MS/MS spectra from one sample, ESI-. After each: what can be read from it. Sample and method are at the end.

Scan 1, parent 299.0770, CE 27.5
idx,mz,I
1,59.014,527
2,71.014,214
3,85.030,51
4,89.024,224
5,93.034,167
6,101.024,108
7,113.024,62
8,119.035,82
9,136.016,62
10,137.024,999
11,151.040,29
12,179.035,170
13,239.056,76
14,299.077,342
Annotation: Likely formula C13H16O8 ([M-H]-, ion C13H15O8-). (p = 1.00).
Chance of each structure for C13H16O8 [M-H]-: O=C(OCC1OC(O)C(O)C(O)C1O)c1ccc(O)cc1 23%; other 77%
Annotated peaks: 299.077: C13H15O8- precursor; 239.056: C11H11O6- (loss of C2H4O2); 179.035: C9H7O4-; 137.024: C7H5O3-; 119.035: C4H7O4-; 113.024: C5H5O3-; 101.024: C4H5O3-; 93.034: C6H5O-; 89.024: C3H5O3-; 85.030: C4H5O2-; 71.014: C3H3O2-; 59.014: C2H3O2-

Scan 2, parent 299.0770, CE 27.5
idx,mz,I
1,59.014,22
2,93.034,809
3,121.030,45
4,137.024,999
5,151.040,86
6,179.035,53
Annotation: Likely formula C13H16O8 ([M-H]-, ion C13H15O8-). Class: Organooxygen compounds. (p = 0.99).
Chance of each structure for C13H16O8 [M-H]-: Benzoic acid + 1O, O-Hex, O=C(O)c1ccc(OC2OC(CO)C(O)C(O)C2O)cc1 15%; other 85%
Annotated peaks: 179.035: C9H7O4-; 151.040: C8H7O3-; 137.024: C7H5O3-; 121.030: C7H5O2-; 93.034: C6H5O-

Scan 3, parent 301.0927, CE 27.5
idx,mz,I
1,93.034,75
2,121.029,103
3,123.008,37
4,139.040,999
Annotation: Likely formula C13H18O8 ([M-H]-, ion C13H17O8-). Class: Organooxygen compounds. (p = 0.99).
Chance of each structure for C13H18O8 [M-H]-: Calleryanin, OCc1ccc(OC2OC(CO)C(O)C(O)C2O)c(O)c1 7%; OCc1ccc(O)c(OC2OC(CO)C(O)C(O)C2O)c1 (in silico) 3%; other 90%
Annotated peaks: 139.040: C7H7O3-; 121.029: C7H5O2-; 93.034: C6H5O-

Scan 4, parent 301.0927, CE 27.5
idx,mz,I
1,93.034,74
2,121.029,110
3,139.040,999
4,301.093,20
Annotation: Likely formula C13H18O8 ([M-H]-, ion C13H17O8-). Class: Organooxygen compounds. (p = 0.99).
Chance of each structure for C13H18O8 [M-H]-: Calleryanin, OCc1ccc(OC2OC(CO)C(O)C(O)C2O)c(O)c1 7%; OCc1ccc(O)c(OC2OC(CO)C(O)C(O)C2O)c1 (in silico) 3%; other 90%
Annotated peaks: 301.093: C13H17O8- precursor; 139.040: C7H7O3-; 121.029: C7H5O2-; 93.034: C6H5O-

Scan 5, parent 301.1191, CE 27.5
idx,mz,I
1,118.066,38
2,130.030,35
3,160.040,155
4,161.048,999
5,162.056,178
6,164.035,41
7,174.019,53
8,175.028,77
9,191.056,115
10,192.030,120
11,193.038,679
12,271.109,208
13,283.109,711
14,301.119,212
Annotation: Best ion formula, uncertain: C16H17N2O4-. (p = 0.60).
Chance of each structure for C16H18N2O4 [M-H]-: Cc1ncc(CO)c(C2NCCc3cc(O)c(O)cc32)c1O 16%; other 84%
Annotated peaks: 301.119: C16H17N2O4- precursor; 283.109: C16H15N2O3- (loss of H2O); 271.109: C15H15N2O3- (loss of CH2O); 193.038: C9H7NO4-•; 192.030: C9H6NO4-; 164.035: C8H6NO3-; 162.056: C9H8NO2-; 161.048: C9H7NO2-•; 160.040: C9H6NO2-

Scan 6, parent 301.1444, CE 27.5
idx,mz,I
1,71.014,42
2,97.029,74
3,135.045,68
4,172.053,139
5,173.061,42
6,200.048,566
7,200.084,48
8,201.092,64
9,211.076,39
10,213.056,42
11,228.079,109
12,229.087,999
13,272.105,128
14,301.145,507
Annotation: Likely formula C18H22O4 ([M-H]-, ion C18H21O4-). (p = 0.99).
Annotated peaks: 301.145: C18H21O4- precursor; 272.105: C16H16O4-•; 229.087: C14H13O3- (loss of C4H8O); 228.079: C14H12O3-•; 213.056: C13H9O3- (loss of C5H12O); 201.092: C13H13O2-; 200.048: C12H8O3-•; 173.061: C11H9O2-; 172.053: C11H8O2-•; 135.045: C8H7O2-; 97.029: C5H5O2-; 71.014: C3H3O2-

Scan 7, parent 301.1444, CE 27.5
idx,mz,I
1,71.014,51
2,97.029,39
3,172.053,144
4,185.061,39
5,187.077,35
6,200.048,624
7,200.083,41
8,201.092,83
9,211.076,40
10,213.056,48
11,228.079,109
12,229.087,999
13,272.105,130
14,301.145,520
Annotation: Likely formula C18H22O4 ([M-H]-, ion C18H21O4-). (p = 0.99).
Annotated peaks: 301.145: C18H21O4- precursor; 272.105: C16H16O4-•; 229.087: C14H13O3- (loss of C4H8O); 228.079: C14H12O3-•; 213.056: C13H9O3- (loss of C5H12O); 211.076: C14H11O2- (loss of C4H10O2); 201.092: C13H13O2-; 200.048: C12H8O3-•; 172.053: C11H8O2-•; 71.014: C3H3O2-

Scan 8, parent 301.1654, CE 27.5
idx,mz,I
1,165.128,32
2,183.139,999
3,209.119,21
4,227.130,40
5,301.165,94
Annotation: Likely formula C15H26O6 ([M-H]-, ion C15H25O6-). (p = 0.99).
Annotated peaks: 301.165: C15H25O6- precursor; 227.130: C12H19O4- (loss of C3H6O2); 183.139: C11H19O2-

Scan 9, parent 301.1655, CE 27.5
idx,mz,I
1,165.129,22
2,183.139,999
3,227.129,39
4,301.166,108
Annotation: Likely formula C15H26O6 ([M-H]-, ion C15H25O6-). (p = 0.99).
Annotated peaks: 301.166: C15H25O6- precursor; 183.139: C11H19O2-

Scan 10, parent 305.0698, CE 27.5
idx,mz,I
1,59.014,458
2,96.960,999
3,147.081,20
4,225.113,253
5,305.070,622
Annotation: Likely formula C12H18O7S ([M-H]-, ion C12H17O7S-). (p = 1.00).
Chance of each structure for C12H18O7S [M-H]-: Sulfo jasmonate, O=C(O)CC1CCC(=O)C1CC=CCCOS(=O)(=O)O 30%; CC(C=CCC1C(=O)CCC1CC(=O)O)OS(=O)(=O)O 7%; other 63%
Annotated peaks: 305.070: C12H17O7S- precursor; 225.113: C12H17O4- (loss of SO3); 96.960: HO4S-; 59.014: C2H3O2-

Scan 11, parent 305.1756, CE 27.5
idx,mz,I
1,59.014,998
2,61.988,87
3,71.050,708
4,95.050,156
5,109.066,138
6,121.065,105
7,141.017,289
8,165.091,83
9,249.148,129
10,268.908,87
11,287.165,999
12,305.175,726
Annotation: Likely formula C18H26O4 ([M-H]-, ion C18H25O4-). (p = 0.96).
Chance of each structure for C18H26O4 [M-H]-: CCC(=O)C=CC1=C(CCCCCCCC(=O)O)C(=O)CC1 (in silico) 15%; other 85%
Annotated peaks: 305.175: C18H25O4- precursor; 287.165: C18H23O3- (loss of H2O); 165.091: C10H13O2-; 121.065: C8H9O-; 109.066: C7H9O-; 95.050: C6H7O-; 71.050: C4H7O-; 59.014: C2H3O2-

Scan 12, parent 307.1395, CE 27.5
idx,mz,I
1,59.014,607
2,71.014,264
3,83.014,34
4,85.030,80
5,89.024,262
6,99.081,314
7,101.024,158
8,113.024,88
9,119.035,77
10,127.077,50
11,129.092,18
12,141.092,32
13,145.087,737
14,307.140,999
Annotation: Composition C13H23O8-; not identified further. Class: Fatty Acyls. (p = 1.00).
Annotated peaks: 307.140: C13H23O8- precursor; 145.087: C7H13O3-; 141.092: C8H13O2-; 127.077: C7H11O2-; 119.035: C4H7O4-; 113.024: C5H5O3-; 101.024: C4H5O3-; 99.081: C6H11O-; 89.024: C3H5O3-; 85.030: C4H5O2-; 83.014: C4H3O2-; 71.014: C3H3O2-; 59.014: C2H3O2-

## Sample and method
Study organism: Nerium oleander
Acquired on: Q Exactive
Dataset: Reference metabolome of Nerium oleander, several tissues, redundant spectra removed
